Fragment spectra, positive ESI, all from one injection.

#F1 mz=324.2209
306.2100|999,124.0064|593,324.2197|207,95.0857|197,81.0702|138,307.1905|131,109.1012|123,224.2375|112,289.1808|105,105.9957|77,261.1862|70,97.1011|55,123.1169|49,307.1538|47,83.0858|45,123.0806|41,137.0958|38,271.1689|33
C15H34NO4S+; most likely C15H33NO4S as [M+H]+. No structure assigned. RT = 8.9 min.
Chance of each structure for C15H33NO4S [M+H]+: CCCCCCCCCCCCC(O)C(N)CS(=O)(=O)O (in silico): 0.13; CC(C)CCCCCCCCCC(O)C(N)CS(=O)(=O)O (in silico): 0.03; something else: 0.84
Peak formulas, by exact mass: m/z 324.2197 C15H34NO4S+ precursor; m/z 306.2100 C15H32NO3S+; m/z 224.2375 C15H30N+; m/z 124.0064 C2H6NO3S+; m/z 123.1169 C9H15+; m/z 109.1012 C8H13+; m/z 105.9957 C2H4NO2S+; m/z 97.1011 C7H13+; m/z 95.0857 C7H11+; m/z 83.0858 C6H11+; m/z 81.0702 C6H9+

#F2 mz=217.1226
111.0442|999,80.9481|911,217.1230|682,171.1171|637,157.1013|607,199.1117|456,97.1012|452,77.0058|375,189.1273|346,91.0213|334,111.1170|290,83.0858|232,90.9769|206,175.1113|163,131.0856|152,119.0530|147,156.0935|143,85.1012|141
Ion formula C14H17O2+; adduct and structure open. RT = 9.0 min.
Peak formulas, by exact mass: m/z 217.1230 C14H17O2+ precursor; m/z 199.1117 C14H15O+; m/z 189.1273 C13H17O+; m/z 175.1113 C12H15O+; m/z 171.1171 C13H15+; m/z 157.1013 C12H13+; m/z 156.0935 C12H12+•; m/z 131.0856 C10H11+; m/z 111.0442 C6H7O2+; m/z 97.1012 C7H13+; m/z 85.1012 C6H13+; m/z 83.0858 C6H11+

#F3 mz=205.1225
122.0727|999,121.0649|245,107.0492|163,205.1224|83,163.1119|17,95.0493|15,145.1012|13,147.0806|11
Ion formula C13H17O2+; adduct and structure open. RT = 9.0 min.
Peak formulas, by exact mass: m/z 205.1224 C13H17O2+ precursor; m/z 122.0727 C8H10O+•; m/z 121.0649 C8H9O+; m/z 107.0492 C7H7O+

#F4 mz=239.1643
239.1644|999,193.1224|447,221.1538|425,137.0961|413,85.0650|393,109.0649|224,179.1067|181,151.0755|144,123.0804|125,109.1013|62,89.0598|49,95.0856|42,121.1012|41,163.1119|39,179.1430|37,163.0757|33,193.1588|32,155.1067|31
Ion formula C14H23O3+; adduct and structure open. RT = 9.0 min.
Peak formulas, by exact mass: m/z 239.1644 C14H23O3+ precursor; m/z 221.1538 C14H21O2+; m/z 193.1588 C13H21O+; m/z 193.1224 C12H17O2+; m/z 179.1430 C12H19O+; m/z 179.1067 C11H15O2+; m/z 163.1119 C11H15O+; m/z 155.1067 C9H15O2+; m/z 151.0755 C9H11O2+; m/z 137.0961 C9H13O+; m/z 121.1012 C9H13+; m/z 109.1013 C8H13+; m/z 109.0649 C7H9O+; m/z 95.0856 C7H11+; m/z 85.0650 C5H9O+

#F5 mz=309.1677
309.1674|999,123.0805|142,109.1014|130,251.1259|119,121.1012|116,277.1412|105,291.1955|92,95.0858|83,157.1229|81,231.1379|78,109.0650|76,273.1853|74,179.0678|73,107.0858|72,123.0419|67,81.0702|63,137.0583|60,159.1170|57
Ion formula C15H26NaO5+; adduct and structure open. This ion alone may not settle the call. RT = 9.1 min.
Peak formulas, by exact mass: m/z 309.1674 C15H26NaO5+ precursor; m/z 277.1412 C14H22NaO4+; m/z 251.1259 C12H20NaO4+; m/z 231.1379 C15H19O2+; m/z 179.0678 C8H12NaO3+; m/z 159.1170 C12H15+; m/z 157.1229 C9H17O2+; m/z 137.0583 C6H10NaO2+; m/z 123.0419 C5H8NaO2+; m/z 121.1012 C9H13+; m/z 109.1014 C8H13+; m/z 109.0650 C7H9O+; m/z 107.0858 C8H11+; m/z 95.0858 C7H11+; m/z 81.0702 C6H9+

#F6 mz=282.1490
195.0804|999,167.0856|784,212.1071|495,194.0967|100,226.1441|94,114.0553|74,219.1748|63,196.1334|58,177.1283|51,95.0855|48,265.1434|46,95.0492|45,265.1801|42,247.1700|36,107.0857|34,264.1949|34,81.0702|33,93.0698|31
C18H20NO2+; most likely C18H19NO2 as [M+H]+. No structure assigned. RT = 9.1 min.
Chance of each structure for C18H19NO2 [M+H]+: CCCC(=O)NC(C(=O)c1ccccc1)c1ccccc1 (in silico): 0.07; 2-methyl-N-(2-oxo-1,2-diphenylethyl)propanamide, CC(C)C(=O)NC(C(=O)c1ccccc1)c1ccccc1: 0.05; something else: 0.88
Peak formulas, by exact mass: m/z 212.1071 C14H14NO+; m/z 195.0804 C14H11O+; m/z 194.0967 C14H12N+; m/z 177.1283 C12H17O+; m/z 167.0856 C13H11+; m/z 114.0553 C5H8NO2+; m/z 95.0855 C7H11+; m/z 95.0492 C6H7O+

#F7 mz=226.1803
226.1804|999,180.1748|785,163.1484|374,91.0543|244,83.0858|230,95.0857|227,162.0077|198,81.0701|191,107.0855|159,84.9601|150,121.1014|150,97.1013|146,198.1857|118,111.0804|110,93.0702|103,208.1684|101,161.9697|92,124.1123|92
Ion formula C13H24NO2+; adduct and structure open. RT = 9.1 min.
Peak formulas, by exact mass: m/z 226.1804 C13H24NO2+ precursor; m/z 198.1857 C12H24NO+; m/z 180.1748 C12H22N+; m/z 163.1484 C12H19+; m/z 124.1123 C8H14N+; m/z 121.1014 C9H13+; m/z 111.0804 C7H11O+; m/z 107.0855 C8H11+; m/z 97.1013 C7H13+; m/z 95.0857 C7H11+; m/z 93.0702 C7H9+; m/z 91.0543 C7H7+; m/z 83.0858 C6H11+; m/z 81.0701 C6H9+

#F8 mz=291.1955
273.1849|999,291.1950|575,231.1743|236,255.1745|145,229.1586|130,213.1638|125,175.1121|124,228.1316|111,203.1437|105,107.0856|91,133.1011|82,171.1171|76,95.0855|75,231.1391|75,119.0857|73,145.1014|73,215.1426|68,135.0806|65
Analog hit: androstanedione | CC12CCC3C(CCC4CC(=O)CCC43C)C1CCC2=O | [M+H]+ | delta +1.9793 | +O -CH2. Likely C18H26O3, observed as [M+H]+. The link is tentative. RT = 9.1 min.
Peak formulas, by exact mass: m/z 291.1950 C18H27O3+ precursor; m/z 273.1849 C18H25O2+; m/z 255.1745 C18H23O+; m/z 231.1743 C16H23O+; m/z 231.1391 C15H19O2+; m/z 229.1586 C16H21O+; m/z 215.1426 C15H19O+; m/z 213.1638 C16H21+; m/z 203.1437 C14H19O+; m/z 175.1121 C12H15O+; m/z 171.1171 C13H15+; m/z 145.1014 C11H13+; m/z 135.0806 C9H11O+; m/z 133.1011 C10H13+; m/z 119.0857 C9H11+; m/z 107.0856 C8H11+; m/z 95.0855 C7H11+

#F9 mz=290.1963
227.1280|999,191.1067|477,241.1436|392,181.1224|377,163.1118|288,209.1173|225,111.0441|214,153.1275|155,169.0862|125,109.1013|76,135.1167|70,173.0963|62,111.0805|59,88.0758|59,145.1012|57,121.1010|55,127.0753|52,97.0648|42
Ion formula C14H28NO5+; adduct and structure open. RT = 9.2 min.
Peak formulas, by exact mass: m/z 241.1436 C13H21O4+; m/z 227.1280 C12H19O4+; m/z 209.1173 C12H17O3+; m/z 191.1067 C12H15O2+; m/z 181.1224 C11H17O2+; m/z 173.0963 C12H13O+; m/z 163.1118 C11H15O+; m/z 153.1275 C10H17O+; m/z 145.1012 C11H13+; m/z 135.1167 C10H15+; m/z 127.0753 C7H11O2+; m/z 121.1010 C9H13+; m/z 111.0805 C7H11O+; m/z 111.0441 C6H7O2+; m/z 109.1013 C8H13+; m/z 97.0648 C6H9O+

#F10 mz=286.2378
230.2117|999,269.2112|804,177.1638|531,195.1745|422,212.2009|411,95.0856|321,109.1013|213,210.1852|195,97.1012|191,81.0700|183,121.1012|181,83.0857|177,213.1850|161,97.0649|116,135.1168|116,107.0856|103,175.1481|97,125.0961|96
Ion formula C16H32NO3+; adduct and structure open. RT = 9.3 min.
Peak formulas, by exact mass: m/z 269.2112 C16H29O3+; m/z 230.2117 C13H28NO2+; m/z 213.1850 C13H25O2+; m/z 212.2009 C13H26NO+; m/z 210.1852 C13H24NO+; m/z 195.1745 C13H23O+; m/z 177.1638 C13H21+; m/z 175.1481 C13H19+; m/z 135.1168 C10H15+; m/z 125.0961 C8H13O+; m/z 121.1012 C9H13+; m/z 109.1013 C8H13+; m/z 107.0856 C8H11+; m/z 97.1012 C7H13+; m/z 97.0649 C6H9O+; m/z 95.0856 C7H11+; m/z 83.0857 C6H11+; m/z 81.0700 C6H9+

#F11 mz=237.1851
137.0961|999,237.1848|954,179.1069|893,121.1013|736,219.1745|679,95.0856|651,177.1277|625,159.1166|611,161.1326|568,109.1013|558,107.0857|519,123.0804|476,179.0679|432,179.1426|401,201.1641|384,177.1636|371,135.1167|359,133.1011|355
Ion formula C15H25O2+; adduct and structure open. Likely class: Prenol lipids. RT = 9.3 min.
Peak formulas, by exact mass: m/z 237.1848 C15H25O2+ precursor; m/z 219.1745 C15H23O+; m/z 201.1641 C15H21+; m/z 179.1426 C12H19O+; m/z 179.1069 C11H15O2+; m/z 177.1636 C13H21+; m/z 177.1277 C12H17O+; m/z 161.1326 C12H17+; m/z 159.1166 C12H15+; m/z 137.0961 C9H13O+; m/z 135.1167 C10H15+; m/z 133.1011 C10H13+; m/z 121.1013 C9H13+; m/z 109.1013 C8H13+; m/z 107.0857 C8H11+; m/z 95.0856 C7H11+

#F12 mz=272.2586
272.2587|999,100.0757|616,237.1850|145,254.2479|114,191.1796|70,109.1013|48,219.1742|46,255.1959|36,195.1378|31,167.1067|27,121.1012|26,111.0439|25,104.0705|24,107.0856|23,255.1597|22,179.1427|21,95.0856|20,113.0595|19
C16H34NO2+; most likely C16H33NO2 as [M+H]+. No structure assigned. RT = 9.3 min.
Peak formulas, by exact mass: m/z 272.2587 C16H34NO2+ precursor; m/z 254.2479 C16H32NO+; m/z 191.1796 C14H23+; m/z 121.1012 C9H13+; m/z 109.1013 C8H13+; m/z 100.0757 C5H10NO+

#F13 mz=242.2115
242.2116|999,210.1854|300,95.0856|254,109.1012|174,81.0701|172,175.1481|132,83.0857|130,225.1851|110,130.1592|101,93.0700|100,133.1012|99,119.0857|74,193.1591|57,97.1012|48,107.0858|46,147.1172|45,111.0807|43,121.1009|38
Ion formula C14H28NO2+; adduct and structure open. RT = 9.4 min.
Peak formulas, by exact mass: m/z 242.2116 C14H28NO2+ precursor; m/z 225.1851 C14H25O2+; m/z 210.1854 C13H24NO+; m/z 193.1591 C13H21O+; m/z 175.1481 C13H19+; m/z 147.1172 C11H15+; m/z 133.1012 C10H13+; m/z 130.1592 C8H20N+; m/z 121.1009 C9H13+; m/z 119.0857 C9H11+; m/z 111.0807 C7H11O+; m/z 109.1012 C8H13+; m/z 107.0858 C8H11+; m/z 97.1012 C7H13+; m/z 95.0856 C7H11+; m/z 93.0700 C7H9+; m/z 83.0857 C6H11+; m/z 81.0701 C6H9+

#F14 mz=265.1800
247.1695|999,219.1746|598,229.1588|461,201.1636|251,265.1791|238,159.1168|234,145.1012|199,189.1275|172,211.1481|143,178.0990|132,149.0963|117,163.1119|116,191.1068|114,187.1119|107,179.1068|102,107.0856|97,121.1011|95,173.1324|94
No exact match. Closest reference: Damsin, C=C1C(=O)OC2C1CCC(C)C1CCC(=O)C12C ([M+H]+ 249.1485), shifted by +16.0313 (+CH4). So [M+H]+ of C16H24O3. The link is tentative. RT = 9.4 min.
Peak formulas, by exact mass: m/z 265.1791 C16H25O3+ precursor; m/z 247.1695 C16H23O2+; m/z 229.1588 C16H21O+; m/z 219.1746 C15H23O+; m/z 211.1481 C16H19+; m/z 201.1636 C15H21+; m/z 191.1068 C12H15O2+; m/z 189.1275 C13H17O+; m/z 187.1119 C13H15O+; m/z 173.1324 C13H17+; m/z 163.1119 C11H15O+; m/z 159.1168 C12H15+; m/z 149.0963 C10H13O+; m/z 145.1012 C11H13+; m/z 121.1011 C9H13+; m/z 107.0856 C8H11+

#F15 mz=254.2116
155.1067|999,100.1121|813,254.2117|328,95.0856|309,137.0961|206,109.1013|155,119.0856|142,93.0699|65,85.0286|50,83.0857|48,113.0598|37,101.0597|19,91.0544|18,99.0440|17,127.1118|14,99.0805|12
Ion formula C15H28NO2+; adduct and structure open. RT = 9.4 min.
Peak formulas, by exact mass: m/z 254.2117 C15H28NO2+ precursor; m/z 155.1067 C9H15O2+; m/z 137.0961 C9H13O+; m/z 119.0856 C9H11+; m/z 109.1013 C8H13+; m/z 100.1121 C6H14N+; m/z 95.0856 C7H11+; m/z 93.0699 C7H9+; m/z 85.0286 C4H5O2+; m/z 83.0857 C6H11+

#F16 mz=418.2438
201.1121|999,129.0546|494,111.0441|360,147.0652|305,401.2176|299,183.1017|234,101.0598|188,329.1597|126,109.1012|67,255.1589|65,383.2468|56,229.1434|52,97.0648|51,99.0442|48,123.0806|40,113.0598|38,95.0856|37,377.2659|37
Ion formula C20H36NO8+; adduct and structure open. RT = 9.5 min.
Peak formulas, by exact mass: m/z 401.2176 C20H33O8+; m/z 329.1597 C16H25O7+; m/z 255.1589 C14H23O4+; m/z 229.1434 C12H21O4+; m/z 201.1121 C10H17O4+; m/z 183.1017 C10H15O3+; m/z 147.0652 C6H11O4+; m/z 129.0546 C6H9O3+; m/z 111.0441 C6H7O2+; m/z 109.1012 C8H13+; m/z 101.0598 C5H9O2+; m/z 99.0442 C5H7O2+; m/z 97.0648 C6H9O+

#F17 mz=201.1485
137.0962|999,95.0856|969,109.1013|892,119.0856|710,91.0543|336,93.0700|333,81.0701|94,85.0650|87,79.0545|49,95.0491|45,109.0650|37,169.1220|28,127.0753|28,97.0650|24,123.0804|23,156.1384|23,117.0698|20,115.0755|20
C11H21O3+; most likely C11H20O3 as [M+H]+. No structure assigned. RT = 9.5 min.
Peak formulas, by exact mass: m/z 137.0962 C9H13O+; m/z 119.0856 C9H11+; m/z 109.1013 C8H13+; m/z 95.0856 C7H11+; m/z 95.0491 C6H7O+; m/z 93.0700 C7H9+; m/z 91.0543 C7H7+; m/z 85.0650 C5H9O+; m/z 81.0701 C6H9+; m/z 79.0545 C6H7+

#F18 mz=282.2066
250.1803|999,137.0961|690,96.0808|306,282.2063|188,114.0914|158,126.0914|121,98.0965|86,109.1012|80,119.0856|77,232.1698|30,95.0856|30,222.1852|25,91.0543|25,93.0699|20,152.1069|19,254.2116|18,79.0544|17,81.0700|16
Ion formula C16H28NO3+; adduct and structure open. RT = 9.6 min.
Peak formulas, by exact mass: m/z 282.2063 C16H28NO3+ precursor; m/z 250.1803 C15H24NO2+; m/z 137.0961 C9H13O+; m/z 126.0914 C7H12NO+; m/z 119.0856 C9H11+; m/z 114.0914 C6H12NO+; m/z 109.1012 C8H13+; m/z 98.0965 C6H12N+; m/z 96.0808 C6H10N+

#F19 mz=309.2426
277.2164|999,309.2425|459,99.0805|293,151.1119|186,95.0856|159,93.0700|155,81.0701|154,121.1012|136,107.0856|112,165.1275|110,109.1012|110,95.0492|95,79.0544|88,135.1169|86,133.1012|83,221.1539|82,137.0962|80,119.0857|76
Ion formula C19H33O3+; adduct and structure open. Likely class: Fatty Acyls. RT = 9.6 min.
Peak formulas, by exact mass: m/z 309.2425 C19H33O3+ precursor; m/z 277.2164 C18H29O2+; m/z 221.1539 C14H21O2+; m/z 165.1275 C11H17O+; m/z 151.1119 C10H15O+; m/z 137.0962 C9H13O+; m/z 135.1169 C10H15+; m/z 133.1012 C10H13+; m/z 121.1012 C9H13+; m/z 119.0857 C9H11+; m/z 109.1012 C8H13+; m/z 107.0856 C8H11+; m/z 99.0805 C6H11O+; m/z 95.0856 C7H11+; m/z 95.0492 C6H7O+; m/z 93.0700 C7H9+; m/z 81.0701 C6H9+; m/z 79.0544 C6H7+

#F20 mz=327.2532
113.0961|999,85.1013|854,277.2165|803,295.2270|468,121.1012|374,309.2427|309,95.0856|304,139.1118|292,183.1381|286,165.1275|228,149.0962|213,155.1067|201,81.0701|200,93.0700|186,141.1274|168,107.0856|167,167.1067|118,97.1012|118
C19H35O4+; most likely C19H34O4 as [M+H]+. No structure assigned. Likely class: Fatty Acyls. RT = 9.6 min.
Peak formulas, by exact mass: m/z 309.2427 C19H33O3+; m/z 295.2270 C18H31O3+; m/z 277.2165 C18H29O2+; m/z 183.1381 C11H19O2+; m/z 167.1067 C10H15O2+; m/z 165.1275 C11H17O+; m/z 155.1067 C9H15O2+; m/z 149.0962 C10H13O+; m/z 141.1274 C9H17O+; m/z 139.1118 C9H15O+; m/z 121.1012 C9H13+; m/z 113.0961 C7H13O+; m/z 107.0856 C8H11+; m/z 97.1012 C7H13+; m/z 95.0856 C7H11+; m/z 93.0700 C7H9+; m/z 85.1013 C6H13+; m/z 81.0701 C6H9+

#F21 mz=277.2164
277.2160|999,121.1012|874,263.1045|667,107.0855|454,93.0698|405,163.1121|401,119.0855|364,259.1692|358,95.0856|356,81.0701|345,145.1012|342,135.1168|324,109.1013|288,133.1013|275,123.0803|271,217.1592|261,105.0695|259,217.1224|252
Ion formula C18H29O2+; adduct and structure open. Possibly an in-source product of F19. RT = 9.6 min.
Peak formulas, by exact mass: m/z 277.2160 C18H29O2+ precursor; m/z 217.1592 C15H21O+; m/z 163.1121 C11H15O+; m/z 145.1012 C11H13+; m/z 135.1168 C10H15+; m/z 133.1013 C10H13+; m/z 121.1012 C9H13+; m/z 119.0855 C9H11+; m/z 109.1013 C8H13+; m/z 107.0855 C8H11+; m/z 105.0695 C8H9+; m/z 95.0856 C7H11+; m/z 93.0698 C7H9+; m/z 81.0701 C6H9+

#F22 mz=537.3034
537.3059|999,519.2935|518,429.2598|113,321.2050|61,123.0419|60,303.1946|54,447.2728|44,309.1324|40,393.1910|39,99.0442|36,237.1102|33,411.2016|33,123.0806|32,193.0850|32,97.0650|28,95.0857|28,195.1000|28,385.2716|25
C27H46NaO9+; most likely C27H46O9 as [M+Na]+. No structure assigned. RT = 9.7 min.
Peak formulas, by exact mass: m/z 537.3059 C27H46NaO9+ precursor; m/z 519.2935 C27H44NaO8+; m/z 447.2728 C24H40NaO6+; m/z 411.2016 C21H31O8+; m/z 385.2716 C23H38NaO3+; m/z 237.1102 C11H18NaO4+; m/z 195.1000 C9H16NaO3+; m/z 123.0419 C5H8NaO2+; m/z 99.0442 C5H7O2+; m/z 97.0650 C6H9O+; m/z 95.0857 C7H11+

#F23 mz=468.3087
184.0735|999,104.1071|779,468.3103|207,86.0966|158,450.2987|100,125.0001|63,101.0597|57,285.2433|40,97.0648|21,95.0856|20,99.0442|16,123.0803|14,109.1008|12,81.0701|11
Lipid: LPC 14:0 (C22H46NO7P, [M+H]+). RT = 9.7 min.
Peak formulas, by exact mass: m/z 468.3103 C22H47NO7P+ precursor; m/z 450.2987 C22H45NO6P+; m/z 184.0735 C5H15NO4P+; m/z 125.0001 C2H6O4P+; m/z 104.1071 C5H14NO+; m/z 101.0597 C5H9O2+; m/z 86.0966 C5H12N+

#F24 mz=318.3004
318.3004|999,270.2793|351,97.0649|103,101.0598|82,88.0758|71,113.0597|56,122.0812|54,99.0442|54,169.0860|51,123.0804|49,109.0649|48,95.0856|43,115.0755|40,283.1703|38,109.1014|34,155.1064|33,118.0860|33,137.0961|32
Ion formula C18H40NO3+; adduct and structure open. RT = 9.7 min.
Peak formulas, by exact mass: m/z 318.3004 C18H40NO3+ precursor; m/z 270.2793 C17H36NO+; m/z 155.1064 C9H15O2+; m/z 137.0961 C9H13O+; m/z 122.0812 C4H12NO3+; m/z 118.0860 C5H12NO2+; m/z 115.0755 C6H11O2+; m/z 113.0597 C6H9O2+; m/z 109.1014 C8H13+; m/z 109.0649 C7H9O+; m/z 101.0598 C5H9O2+; m/z 99.0442 C5H7O2+; m/z 97.0649 C6H9O+; m/z 95.0856 C7H11+; m/z 88.0758 C4H10NO+

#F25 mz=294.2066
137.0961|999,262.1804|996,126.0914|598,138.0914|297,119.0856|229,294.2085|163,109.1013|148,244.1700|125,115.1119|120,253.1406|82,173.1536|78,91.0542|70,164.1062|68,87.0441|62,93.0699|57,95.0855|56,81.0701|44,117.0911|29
Ion formula C17H28NO3+; adduct and structure open. RT = 9.8 min.
Peak formulas, by exact mass: m/z 294.2085 C17H28NO3+ precursor; m/z 262.1804 C16H24NO2+; m/z 244.1700 C16H22NO+; m/z 173.1536 C10H21O2+; m/z 164.1062 C10H14NO+; m/z 138.0914 C8H12NO+; m/z 137.0961 C9H13O+; m/z 126.0914 C7H12NO+; m/z 119.0856 C9H11+; m/z 115.1119 C7H15O+; m/z 109.1013 C8H13+; m/z 95.0855 C7H11+; m/z 93.0699 C7H9+; m/z 91.0542 C7H7+; m/z 87.0441 C4H7O2+; m/z 81.0701 C6H9+

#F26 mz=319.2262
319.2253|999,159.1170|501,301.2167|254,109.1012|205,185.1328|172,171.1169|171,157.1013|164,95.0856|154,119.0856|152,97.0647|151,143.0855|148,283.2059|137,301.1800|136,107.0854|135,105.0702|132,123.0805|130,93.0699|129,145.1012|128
Ion formula C20H31O3+; adduct and structure open. RT = 9.8 min.
Peak formulas, by exact mass: m/z 319.2253 C20H31O3+ precursor; m/z 301.2167 C20H29O2+; m/z 283.2059 C20H27O+; m/z 185.1328 C14H17+; m/z 171.1169 C13H15+; m/z 159.1170 C12H15+; m/z 157.1013 C12H13+; m/z 145.1012 C11H13+; m/z 143.0855 C11H11+; m/z 119.0856 C9H11+; m/z 109.1012 C8H13+; m/z 107.0854 C8H11+; m/z 105.0702 C8H9+; m/z 97.0647 C6H9O+; m/z 95.0856 C7H11+; m/z 93.0699 C7H9+

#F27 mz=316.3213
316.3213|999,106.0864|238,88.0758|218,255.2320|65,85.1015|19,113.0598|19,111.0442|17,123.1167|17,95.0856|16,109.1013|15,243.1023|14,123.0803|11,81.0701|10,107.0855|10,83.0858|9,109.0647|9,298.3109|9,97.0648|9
Ion formula C19H42NO2+; adduct and structure open. RT = 9.9 min.
Peak formulas, by exact mass: m/z 316.3213 C19H42NO2+ precursor; m/z 123.1167 C9H15+; m/z 109.1013 C8H13+; m/z 107.0855 C8H11+; m/z 95.0856 C7H11+; m/z 85.1015 C6H13+; m/z 81.0701 C6H9+

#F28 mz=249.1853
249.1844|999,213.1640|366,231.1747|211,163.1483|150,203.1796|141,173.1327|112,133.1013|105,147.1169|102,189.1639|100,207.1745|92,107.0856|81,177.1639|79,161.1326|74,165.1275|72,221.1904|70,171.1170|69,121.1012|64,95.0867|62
C16H25O2+; most likely C16H24O2 as [M+H]+. No structure assigned. RT = 9.9 min.
Peak formulas, by exact mass: m/z 249.1844 C16H25O2+ precursor; m/z 231.1747 C16H23O+; m/z 221.1904 C15H25O+; m/z 213.1640 C16H21+; m/z 207.1745 C14H23O+; m/z 203.1796 C15H23+; m/z 189.1639 C14H21+; m/z 177.1639 C13H21+; m/z 173.1327 C13H17+; m/z 171.1170 C13H15+; m/z 165.1275 C11H17O+; m/z 163.1483 C12H19+; m/z 161.1326 C12H17+; m/z 147.1169 C11H15+; m/z 133.1013 C10H13+; m/z 121.1012 C9H13+; m/z 107.0856 C8H11+

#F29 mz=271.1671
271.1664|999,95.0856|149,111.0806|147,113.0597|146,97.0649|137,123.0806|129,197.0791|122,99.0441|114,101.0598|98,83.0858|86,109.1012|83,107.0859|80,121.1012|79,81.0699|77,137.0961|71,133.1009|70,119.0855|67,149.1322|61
Ion formula C16H24NaO2+; adduct and structure open. This ion alone may not settle the call. RT = 9.9 min.
Peak formulas, by exact mass: m/z 271.1664 C16H24NaO2+ precursor; m/z 149.1322 C11H17+; m/z 137.0961 C9H13O+; m/z 133.1009 C10H13+; m/z 121.1012 C9H13+; m/z 119.0855 C9H11+; m/z 113.0597 C6H9O2+; m/z 111.0806 C7H11O+; m/z 109.1012 C8H13+; m/z 107.0859 C8H11+; m/z 101.0598 C5H9O2+; m/z 99.0441 C5H7O2+; m/z 97.0649 C6H9O+; m/z 95.0856 C7H11+; m/z 83.0858 C6H11+; m/z 81.0699 C6H9+

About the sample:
Source given for the study: environmental samples
MS platform: Q Exactive
Study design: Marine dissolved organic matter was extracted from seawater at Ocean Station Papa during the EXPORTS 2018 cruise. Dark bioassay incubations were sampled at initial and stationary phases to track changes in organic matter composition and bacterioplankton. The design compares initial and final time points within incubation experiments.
Setting: dark incubation experiment
Extract: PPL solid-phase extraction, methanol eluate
Time: initial
Material: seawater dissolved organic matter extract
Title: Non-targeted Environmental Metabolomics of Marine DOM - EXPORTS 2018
